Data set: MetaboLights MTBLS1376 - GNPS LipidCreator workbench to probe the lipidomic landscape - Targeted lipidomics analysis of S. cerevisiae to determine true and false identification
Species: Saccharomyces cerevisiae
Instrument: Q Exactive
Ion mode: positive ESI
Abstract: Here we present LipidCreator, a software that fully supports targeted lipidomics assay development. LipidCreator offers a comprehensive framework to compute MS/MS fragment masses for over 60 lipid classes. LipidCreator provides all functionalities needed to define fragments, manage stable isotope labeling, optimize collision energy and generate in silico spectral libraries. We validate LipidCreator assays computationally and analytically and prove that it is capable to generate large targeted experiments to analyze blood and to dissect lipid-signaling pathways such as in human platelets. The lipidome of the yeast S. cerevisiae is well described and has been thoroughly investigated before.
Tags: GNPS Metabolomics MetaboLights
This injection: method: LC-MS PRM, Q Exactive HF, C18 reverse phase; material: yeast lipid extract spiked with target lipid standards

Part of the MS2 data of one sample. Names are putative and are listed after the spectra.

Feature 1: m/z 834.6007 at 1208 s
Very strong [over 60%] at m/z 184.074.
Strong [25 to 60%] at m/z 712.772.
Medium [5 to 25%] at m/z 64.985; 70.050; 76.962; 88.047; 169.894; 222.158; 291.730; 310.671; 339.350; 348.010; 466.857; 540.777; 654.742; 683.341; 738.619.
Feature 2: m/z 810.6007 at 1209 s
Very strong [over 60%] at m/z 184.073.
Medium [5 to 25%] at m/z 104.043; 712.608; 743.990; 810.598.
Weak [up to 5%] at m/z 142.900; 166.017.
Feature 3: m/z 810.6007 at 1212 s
Very strong [over 60%] at m/z 184.073; 211.940.
Strong [25 to 60%] at m/z 211.929.
Medium [5 to 25%] at m/z 70.993; 211.894; 211.899; 211.921.
Weak [up to 5%] at m/z 56.926; 97.969; 143.869; 314.196 [C16H28NO5+]; 392.160; 506.417; 683.139.
Feature 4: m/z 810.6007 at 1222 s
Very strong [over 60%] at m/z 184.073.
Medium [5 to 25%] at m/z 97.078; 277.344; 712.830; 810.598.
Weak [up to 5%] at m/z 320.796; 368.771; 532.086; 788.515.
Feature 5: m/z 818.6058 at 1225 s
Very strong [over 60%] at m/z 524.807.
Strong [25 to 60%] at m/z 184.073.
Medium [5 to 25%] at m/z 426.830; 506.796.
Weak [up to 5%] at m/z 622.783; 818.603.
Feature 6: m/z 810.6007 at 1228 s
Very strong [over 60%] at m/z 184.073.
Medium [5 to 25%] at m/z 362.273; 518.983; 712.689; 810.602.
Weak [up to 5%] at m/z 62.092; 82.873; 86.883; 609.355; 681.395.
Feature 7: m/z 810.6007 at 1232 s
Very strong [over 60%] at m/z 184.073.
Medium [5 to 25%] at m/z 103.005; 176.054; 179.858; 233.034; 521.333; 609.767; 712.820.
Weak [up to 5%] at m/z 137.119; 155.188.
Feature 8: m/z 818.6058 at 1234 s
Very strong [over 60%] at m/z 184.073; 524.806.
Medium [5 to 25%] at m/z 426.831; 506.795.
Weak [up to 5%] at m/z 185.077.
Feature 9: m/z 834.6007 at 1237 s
Very strong [over 60%] at m/z 184.073.
Medium [5 to 25%] at m/z 61.936; 118.938; 294.786; 295.935; 311.788; 340.217; 345.799; 372.129; 410.835; 551.561; 563.467 [C35H63O5+]; 622.692; 712.824.
Feature 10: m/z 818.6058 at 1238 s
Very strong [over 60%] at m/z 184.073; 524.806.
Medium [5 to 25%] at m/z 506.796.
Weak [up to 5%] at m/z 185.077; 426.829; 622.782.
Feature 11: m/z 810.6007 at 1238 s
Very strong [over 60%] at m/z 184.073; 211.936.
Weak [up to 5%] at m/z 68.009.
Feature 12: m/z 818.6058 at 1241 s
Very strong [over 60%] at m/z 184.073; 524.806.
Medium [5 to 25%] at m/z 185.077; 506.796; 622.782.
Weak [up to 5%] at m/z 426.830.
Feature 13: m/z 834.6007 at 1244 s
Very strong [over 60%] at m/z 211.933.
Strong [25 to 60%] at m/z 184.073; 211.946.
Medium [5 to 25%] at m/z 58.022; 125.838; 535.432; 540.775; 563.467 [C35H63O5+].
Weak [up to 5%] at m/z 436.876.
Feature 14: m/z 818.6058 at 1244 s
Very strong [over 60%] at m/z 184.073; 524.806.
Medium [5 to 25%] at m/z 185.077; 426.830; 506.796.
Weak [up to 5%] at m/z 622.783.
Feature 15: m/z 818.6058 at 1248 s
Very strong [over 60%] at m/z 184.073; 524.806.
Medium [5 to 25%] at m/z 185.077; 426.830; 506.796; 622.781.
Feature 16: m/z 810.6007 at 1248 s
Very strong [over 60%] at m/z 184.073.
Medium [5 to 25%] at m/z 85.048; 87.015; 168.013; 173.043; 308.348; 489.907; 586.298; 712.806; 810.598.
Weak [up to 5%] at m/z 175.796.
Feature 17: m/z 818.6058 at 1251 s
Very strong [over 60%] at m/z 184.073; 524.807.
Medium [5 to 25%] at m/z 185.077; 506.796.
Weak [up to 5%] at m/z 81.070 [C6H9+]; 95.086 [C7H11+]; 426.829.
Feature 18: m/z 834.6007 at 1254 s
Very strong [over 60%] at m/z 547.472 [C35H63O4+]; 563.467 [C35H63O5+].
Strong [25 to 60%] at m/z 184.073; 545.456 [C35H61O4+].
Medium [5 to 25%] at m/z 235.205 [C16H27O+]; 311.258 [C19H35O3+]; 449.363 [C28H49O4+]; 465.358 [C28H49O5+]; 540.778; 712.545 [C44H75NO4P+ (loss of C4H10O4)].
Weak [up to 5%] at m/z 217.195 [C16H25+]; 309.243 [C19H33O3+]; 561.450.
Feature 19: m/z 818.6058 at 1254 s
Very strong [over 60%] at m/z 184.073; 524.806.
Medium [5 to 25%] at m/z 81.070 [C6H9+]; 95.086 [C7H11+]; 107.086 [C8H11+]; 109.101 [C8H13+]; 121.101 [C9H13+]; 123.117 [C9H15+]; 135.117 [C10H15+]; 137.133 [C10H17+]; 149.133 [C11H17+]; 163.148 [C12H19+]; 185.077; 211.930; 211.942; 426.830; 506.796; 622.785.
Weak [up to 5%] at m/z 161.132 [C12H17+]; 175.148 [C13H19+]; 189.164 [C14H21+]; 203.179 [C15H23+].
Feature 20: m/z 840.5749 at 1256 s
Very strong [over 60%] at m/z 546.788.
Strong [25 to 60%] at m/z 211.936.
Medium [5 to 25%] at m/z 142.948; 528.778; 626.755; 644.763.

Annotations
1 (834.6007): [M+H]+ of PC 40:6, C48H84NO8P (rule-based lipid annotation).
2 (810.6007): Level 3: PC 38:4 | C46H84NO8P | [M+H]+.
3 (810.6007): phosphatidylcholine; PC 38:4; C46H84NO8P; [M+H]+.
4 (810.6007): PC 38:4, C46H84NO8P, [M+H]+; phosphatidylcholine by its class-specific fragments.
5 (818.6058): ether phosphatidylcholine; PC O-40:7; C48H84NO7P; [M+H]+.
6 (810.6007): phosphatidylcholine; PC 38:4; C46H84NO8P; [M+H]+.
7 (810.6007): PC 38:4, C46H84NO8P, [M+H]+; phosphatidylcholine by its class-specific fragments.
8 (818.6058): ether phosphatidylcholine; PC O-40:7; C48H84NO7P; [M+H]+.
9 (834.6007): Level 3: PC 40:6 | C48H84NO8P | [M+H]+. Only the total of carbons and double bonds is known.
10 (818.6058): Lipid: PC O-40:7 (C48H84NO7P, [M+H]+).
11 (810.6007): Level 3: PC 38:4 | C46H84NO8P | [M+H]+.
12 (818.6058): ether phosphatidylcholine; PC O-40:7; C48H84NO7P; [M+H]+.
13 (834.6007): Lipid: PC 40:6 (C48H84NO8P, [M+H]+).
14 (818.6058): Level 3: PC O-40:7 | C48H84NO7P | [M+H]+.
15 (818.6058): Lipid: PC O-40:7 (C48H84NO7P, [M+H]+).
16 (810.6007): phosphatidylcholine; PC 38:4; C46H84NO8P; [M+H]+.
17 (818.6058): [M+H]+ of PC O-40:7, C48H84NO7P (rule-based lipid annotation).
18 (834.6007): C48H85NO8P+; most likely C48H84NO8P as [M+H]+. No structure assigned. Class: Glycerophospholipids.
19 (818.6058): Level 3: PC O-40:7 | C48H84NO7P | [M+H]+.
20 (840.5749): Unassigned.
